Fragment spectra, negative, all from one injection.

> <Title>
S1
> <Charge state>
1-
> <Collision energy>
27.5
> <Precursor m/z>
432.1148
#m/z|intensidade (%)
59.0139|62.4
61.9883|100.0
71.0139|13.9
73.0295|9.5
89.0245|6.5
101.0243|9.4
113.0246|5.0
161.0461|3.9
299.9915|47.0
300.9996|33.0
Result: Precursor ion composition C17H22NO12-; no structure assigned.

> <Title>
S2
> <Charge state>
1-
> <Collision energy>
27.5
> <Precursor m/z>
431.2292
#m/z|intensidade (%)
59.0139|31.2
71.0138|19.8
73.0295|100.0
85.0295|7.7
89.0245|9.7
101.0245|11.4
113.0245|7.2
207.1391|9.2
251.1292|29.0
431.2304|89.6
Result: Likely formula C21H36O9 ([M-H]-, ion C21H35O9-).

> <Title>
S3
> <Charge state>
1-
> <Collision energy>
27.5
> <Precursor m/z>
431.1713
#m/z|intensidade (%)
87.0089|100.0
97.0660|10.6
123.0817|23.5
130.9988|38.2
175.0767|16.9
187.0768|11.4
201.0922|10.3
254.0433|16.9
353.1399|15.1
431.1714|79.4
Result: Likely formula C23H28O8 ([M-H]-, ion C23H27O8-).

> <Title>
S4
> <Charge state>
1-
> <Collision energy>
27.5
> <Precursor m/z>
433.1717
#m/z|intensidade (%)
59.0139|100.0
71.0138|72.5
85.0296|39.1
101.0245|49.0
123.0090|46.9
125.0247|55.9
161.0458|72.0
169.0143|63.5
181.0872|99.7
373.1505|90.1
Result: Composition C19H29O11-; not identified further.

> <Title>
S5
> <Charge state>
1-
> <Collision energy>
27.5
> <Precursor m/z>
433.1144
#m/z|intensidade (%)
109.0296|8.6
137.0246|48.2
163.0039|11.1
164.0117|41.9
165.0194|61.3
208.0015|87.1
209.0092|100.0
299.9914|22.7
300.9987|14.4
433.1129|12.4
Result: Likely formula C21H22O10 ([M-H]-, ion C21H21O10-).

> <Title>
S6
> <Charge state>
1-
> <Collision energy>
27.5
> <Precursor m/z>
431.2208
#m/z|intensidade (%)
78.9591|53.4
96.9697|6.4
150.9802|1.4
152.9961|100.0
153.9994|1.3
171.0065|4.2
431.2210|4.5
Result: [M-H]- of LPA 18:3, C21H37O7P.

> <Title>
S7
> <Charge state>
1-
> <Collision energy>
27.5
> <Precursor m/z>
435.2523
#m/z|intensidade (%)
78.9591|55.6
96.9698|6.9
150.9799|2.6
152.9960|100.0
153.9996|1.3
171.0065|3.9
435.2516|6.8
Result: Likely formula C21H41O7P ([M-H]-, ion C21H40O7P-).

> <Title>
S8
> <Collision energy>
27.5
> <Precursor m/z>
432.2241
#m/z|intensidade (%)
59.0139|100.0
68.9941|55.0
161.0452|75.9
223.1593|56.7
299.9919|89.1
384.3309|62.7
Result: No confident match or formula.

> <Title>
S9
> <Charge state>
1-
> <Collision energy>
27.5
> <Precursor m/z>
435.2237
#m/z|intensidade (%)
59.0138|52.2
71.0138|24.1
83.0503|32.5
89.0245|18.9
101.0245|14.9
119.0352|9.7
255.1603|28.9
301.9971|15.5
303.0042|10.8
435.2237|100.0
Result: Likely formula C20H36O10 ([M-H]-, ion C20H35O10-).

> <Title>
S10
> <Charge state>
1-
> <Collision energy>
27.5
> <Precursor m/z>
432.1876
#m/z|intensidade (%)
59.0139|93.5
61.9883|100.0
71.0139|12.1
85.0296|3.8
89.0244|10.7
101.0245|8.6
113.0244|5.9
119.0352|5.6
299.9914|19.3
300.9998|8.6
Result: Best ion formula, uncertain: C19H30NO10-.

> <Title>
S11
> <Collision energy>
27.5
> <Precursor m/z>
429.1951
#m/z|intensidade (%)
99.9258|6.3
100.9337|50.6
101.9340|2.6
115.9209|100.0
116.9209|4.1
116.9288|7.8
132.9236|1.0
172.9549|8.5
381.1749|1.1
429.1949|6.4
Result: Unassigned.

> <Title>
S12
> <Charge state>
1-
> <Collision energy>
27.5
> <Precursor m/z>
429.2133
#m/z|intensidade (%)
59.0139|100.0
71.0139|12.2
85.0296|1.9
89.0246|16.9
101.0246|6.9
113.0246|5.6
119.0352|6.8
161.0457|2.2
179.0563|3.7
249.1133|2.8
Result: Likely formula C21H34O9 ([M-H]-, ion C21H33O9-).

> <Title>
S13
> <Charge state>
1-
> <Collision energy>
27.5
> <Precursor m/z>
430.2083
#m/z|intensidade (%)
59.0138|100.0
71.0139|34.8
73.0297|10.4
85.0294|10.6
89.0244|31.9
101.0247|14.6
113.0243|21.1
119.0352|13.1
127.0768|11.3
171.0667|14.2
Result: Composition C20H32NO9-; not identified further.

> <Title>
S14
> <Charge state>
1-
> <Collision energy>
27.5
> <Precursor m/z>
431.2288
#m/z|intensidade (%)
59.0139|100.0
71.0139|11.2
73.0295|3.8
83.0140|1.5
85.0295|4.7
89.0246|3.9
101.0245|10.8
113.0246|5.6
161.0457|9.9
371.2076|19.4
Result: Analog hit: 3,5,5-Trimethyl-4-[3-(beta-D-glucopyranosyloxy)butyl]-2-cyclohexene-1-one | CC1=CC(=O)CC(C)(C)C1CCC(C)OC1OC(CO)C(O)C(O)C1O | [M+HCOO]- | delta +14.0157 | +CH2. Ion C21H35O9-, neutral C20H34O7. Most simply one more CH2 (methylated form or homolog), position undetermined. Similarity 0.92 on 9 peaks.

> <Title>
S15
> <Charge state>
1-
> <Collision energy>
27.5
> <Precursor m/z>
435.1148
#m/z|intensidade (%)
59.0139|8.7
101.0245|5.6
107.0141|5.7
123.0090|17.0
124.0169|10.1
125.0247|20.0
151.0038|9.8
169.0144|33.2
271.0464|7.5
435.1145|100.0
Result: Composition C17H23O13-; not identified further.

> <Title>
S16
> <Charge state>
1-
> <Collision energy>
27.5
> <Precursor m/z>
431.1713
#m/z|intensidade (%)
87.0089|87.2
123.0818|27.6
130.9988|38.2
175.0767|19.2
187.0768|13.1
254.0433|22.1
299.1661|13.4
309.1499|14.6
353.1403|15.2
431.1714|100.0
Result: Likely formula C23H28O8 ([M-H]-, ion C23H27O8-).

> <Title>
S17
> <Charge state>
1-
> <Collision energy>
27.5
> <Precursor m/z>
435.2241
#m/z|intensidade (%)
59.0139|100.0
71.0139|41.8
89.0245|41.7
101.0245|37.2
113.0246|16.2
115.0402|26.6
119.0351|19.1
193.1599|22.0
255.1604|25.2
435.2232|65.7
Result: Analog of Geranyl 6-O-alpha-L-arabinofuranosyl-beta-D-glucopyranoside (CC(C)=CCCC(C)=CCOC1OC(COC2OC(CO)C(O)C2O)C(O)C(O)C1O); mass difference -12.0000, -C. Ion C20H35O10-, neutral C20H36O10. The scaffold is a hypothesis.

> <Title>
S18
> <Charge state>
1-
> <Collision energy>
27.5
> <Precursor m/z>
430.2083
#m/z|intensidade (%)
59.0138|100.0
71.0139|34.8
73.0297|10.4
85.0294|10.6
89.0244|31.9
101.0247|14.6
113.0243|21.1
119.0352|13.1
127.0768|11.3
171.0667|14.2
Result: Composition C20H32NO9-; not identified further.

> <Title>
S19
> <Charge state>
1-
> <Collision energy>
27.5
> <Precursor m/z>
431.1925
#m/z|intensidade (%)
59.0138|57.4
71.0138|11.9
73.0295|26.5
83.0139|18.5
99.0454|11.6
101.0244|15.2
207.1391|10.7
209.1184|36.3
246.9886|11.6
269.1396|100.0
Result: Likely formula C20H32O10 ([M-H]-, ion C20H31O10-).

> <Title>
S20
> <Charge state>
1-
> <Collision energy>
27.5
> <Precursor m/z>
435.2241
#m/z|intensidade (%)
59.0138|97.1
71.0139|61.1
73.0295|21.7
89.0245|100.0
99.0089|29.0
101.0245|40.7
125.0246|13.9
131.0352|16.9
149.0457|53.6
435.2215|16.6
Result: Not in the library, but it fragments like a known compound (CC(C)=CCCC(C)=CCOC1OC(COC2OCC(O)(CO)C2O)C(O)C(O)C1O) offset by -12.0000 = -C. That gives C20H36O10 ([M-H]-). The scaffold is a hypothesis.

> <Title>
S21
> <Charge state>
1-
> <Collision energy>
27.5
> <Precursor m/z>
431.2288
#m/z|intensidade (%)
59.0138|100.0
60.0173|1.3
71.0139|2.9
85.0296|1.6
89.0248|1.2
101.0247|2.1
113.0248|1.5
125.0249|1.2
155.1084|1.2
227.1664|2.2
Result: Composition C21H35O9-; not identified further.

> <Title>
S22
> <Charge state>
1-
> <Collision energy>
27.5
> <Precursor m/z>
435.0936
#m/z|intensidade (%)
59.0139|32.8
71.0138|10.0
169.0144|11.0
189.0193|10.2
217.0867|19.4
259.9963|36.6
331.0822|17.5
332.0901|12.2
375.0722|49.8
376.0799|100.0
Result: Best ion formula, uncertain: C20H19O11-.

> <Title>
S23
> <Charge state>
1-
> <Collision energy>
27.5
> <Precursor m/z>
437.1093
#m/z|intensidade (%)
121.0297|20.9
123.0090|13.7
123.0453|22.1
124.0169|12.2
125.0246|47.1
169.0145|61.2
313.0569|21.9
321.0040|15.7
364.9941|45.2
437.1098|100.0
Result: Likely formula C20H22O11 ([M-H]-, ion C20H21O11-).

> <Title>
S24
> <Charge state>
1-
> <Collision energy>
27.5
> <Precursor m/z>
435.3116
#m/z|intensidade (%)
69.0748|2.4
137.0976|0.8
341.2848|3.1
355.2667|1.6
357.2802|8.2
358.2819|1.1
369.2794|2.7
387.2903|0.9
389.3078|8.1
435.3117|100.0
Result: Composition C26H43O5-; not identified further.

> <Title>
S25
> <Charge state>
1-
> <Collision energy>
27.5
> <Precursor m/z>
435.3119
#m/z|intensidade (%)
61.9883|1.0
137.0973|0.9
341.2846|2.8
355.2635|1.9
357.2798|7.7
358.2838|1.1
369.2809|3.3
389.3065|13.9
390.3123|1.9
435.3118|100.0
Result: Composition C26H43O5-; not identified further. Class: Steroids and steroid derivatives.

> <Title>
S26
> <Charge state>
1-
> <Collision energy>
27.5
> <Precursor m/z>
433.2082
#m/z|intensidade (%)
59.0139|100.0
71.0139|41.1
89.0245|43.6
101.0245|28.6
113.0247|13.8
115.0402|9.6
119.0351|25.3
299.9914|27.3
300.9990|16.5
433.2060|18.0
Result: Likely formula C20H34O10 ([M-H]-, ion C20H33O10-).

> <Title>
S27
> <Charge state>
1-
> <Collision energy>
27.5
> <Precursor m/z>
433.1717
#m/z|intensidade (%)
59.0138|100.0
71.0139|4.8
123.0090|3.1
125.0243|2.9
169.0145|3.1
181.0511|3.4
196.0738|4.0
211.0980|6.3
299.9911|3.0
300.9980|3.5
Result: Level 3: related to the [M+CH3COO]- ion of 2-[(4-hydroxy-3,5-dimethoxyphenyl)methoxy]-6-(hydroxymethyl)oxane-3,4,5-triol, COc1cc(COC2OC(CO)C(O)C(O)C2O)cc(OC)c1O, with +C2H4 (+28.0313 Da). Ion C19H29O11-, neutral C17H26O9. The scaffold is a hypothesis. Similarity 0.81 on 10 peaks.

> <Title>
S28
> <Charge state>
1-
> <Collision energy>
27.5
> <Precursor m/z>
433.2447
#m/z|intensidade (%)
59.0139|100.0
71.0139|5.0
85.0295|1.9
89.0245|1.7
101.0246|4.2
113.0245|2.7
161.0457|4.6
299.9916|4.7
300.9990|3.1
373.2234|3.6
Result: Composition C21H37O9-; not identified further.

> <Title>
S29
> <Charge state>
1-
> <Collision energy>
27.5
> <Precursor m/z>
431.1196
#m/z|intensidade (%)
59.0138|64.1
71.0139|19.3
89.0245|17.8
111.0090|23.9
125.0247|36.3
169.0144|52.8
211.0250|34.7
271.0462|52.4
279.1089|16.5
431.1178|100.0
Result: Likely formula C18H24O12 ([M-H]-, ion C18H23O12-).

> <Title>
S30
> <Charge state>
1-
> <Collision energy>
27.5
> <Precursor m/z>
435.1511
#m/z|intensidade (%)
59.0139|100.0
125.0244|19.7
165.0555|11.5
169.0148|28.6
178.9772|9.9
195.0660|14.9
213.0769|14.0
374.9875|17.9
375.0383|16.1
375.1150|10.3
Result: Composition C18H27O12-; not identified further.

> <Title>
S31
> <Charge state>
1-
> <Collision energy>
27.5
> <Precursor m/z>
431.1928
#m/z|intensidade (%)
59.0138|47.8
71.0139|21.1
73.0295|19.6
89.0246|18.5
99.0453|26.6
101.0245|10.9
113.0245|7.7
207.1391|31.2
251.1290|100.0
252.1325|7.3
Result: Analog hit: 12:4+3O fatty acyl hexoside | O=C(O)CC1CCC(=O)C1CC=CCCOC1OC(CO)C(O)C(O)C1O | [M-H]- | delta +44.0262 | +C2H4O. Likely C20H32O10, observed as [M-H]-. Treat the relationship as a lead only.

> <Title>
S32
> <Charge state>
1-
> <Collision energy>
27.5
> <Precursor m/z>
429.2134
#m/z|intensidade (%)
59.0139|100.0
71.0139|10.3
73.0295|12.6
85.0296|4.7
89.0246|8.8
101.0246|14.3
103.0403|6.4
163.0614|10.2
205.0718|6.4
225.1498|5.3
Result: Likely formula C21H34O9 ([M-H]-, ion C21H33O9-).

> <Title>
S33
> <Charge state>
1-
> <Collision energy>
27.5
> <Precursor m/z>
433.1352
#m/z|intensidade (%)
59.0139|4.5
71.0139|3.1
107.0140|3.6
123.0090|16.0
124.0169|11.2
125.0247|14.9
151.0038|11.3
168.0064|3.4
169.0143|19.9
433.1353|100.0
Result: Composition C18H25O12-; not identified further.

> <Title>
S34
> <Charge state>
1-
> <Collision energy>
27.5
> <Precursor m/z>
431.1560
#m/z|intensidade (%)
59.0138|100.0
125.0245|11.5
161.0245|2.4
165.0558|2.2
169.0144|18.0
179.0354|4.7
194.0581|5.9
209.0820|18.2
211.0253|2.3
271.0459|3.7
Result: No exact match. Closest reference: Syringin, COc1cc(C=CCO)cc(OC)c1OC1OC(CO)C(O)C(O)C1O ([M+HCOO]- 417.1402), shifted by +14.0157 (+CH2). That gives C18H26O9 ([M+HCOO]-). Treat the relationship as a lead only. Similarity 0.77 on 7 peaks.

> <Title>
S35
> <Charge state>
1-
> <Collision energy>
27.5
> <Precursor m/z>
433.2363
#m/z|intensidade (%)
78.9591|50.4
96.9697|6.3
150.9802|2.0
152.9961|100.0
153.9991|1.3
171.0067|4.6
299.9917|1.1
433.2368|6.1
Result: Likely formula C21H39O7P ([M-H]-, ion C21H38O7P-). Class: Glycerophospholipids.

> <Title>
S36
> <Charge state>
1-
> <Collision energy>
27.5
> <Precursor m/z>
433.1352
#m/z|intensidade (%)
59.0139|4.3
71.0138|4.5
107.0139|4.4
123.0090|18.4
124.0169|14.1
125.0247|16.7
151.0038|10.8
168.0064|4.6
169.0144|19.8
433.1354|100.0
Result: Composition C18H25O12-; not identified further.

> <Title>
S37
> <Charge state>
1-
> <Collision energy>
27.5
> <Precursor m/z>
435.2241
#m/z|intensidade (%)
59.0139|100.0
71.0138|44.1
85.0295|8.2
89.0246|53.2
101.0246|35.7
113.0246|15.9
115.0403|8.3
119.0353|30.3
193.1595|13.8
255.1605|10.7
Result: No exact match. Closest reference: Geranyl 6-O-alpha-L-arabinofuranosyl-beta-D-glucopyranoside, CC(C)=CCCC(C)=CCOC1OC(COC2OC(CO)C(O)C2O)C(O)C(O)C1O ([M-H]- 447.2236), shifted by -12.0000 (-C). That gives C20H36O10 ([M-H]-). Treat the relationship as a lead only.

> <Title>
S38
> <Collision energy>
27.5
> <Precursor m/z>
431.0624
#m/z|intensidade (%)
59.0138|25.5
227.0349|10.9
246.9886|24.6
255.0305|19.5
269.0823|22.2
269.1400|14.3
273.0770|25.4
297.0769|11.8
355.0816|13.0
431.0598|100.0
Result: No confident match or formula.

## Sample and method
Study organism: Stachyurus yunnanensis
MS platform: Q Exactive
Project: Reference metabolome of Stachyurus yunnanensis, several tissues, redundant spectra removed
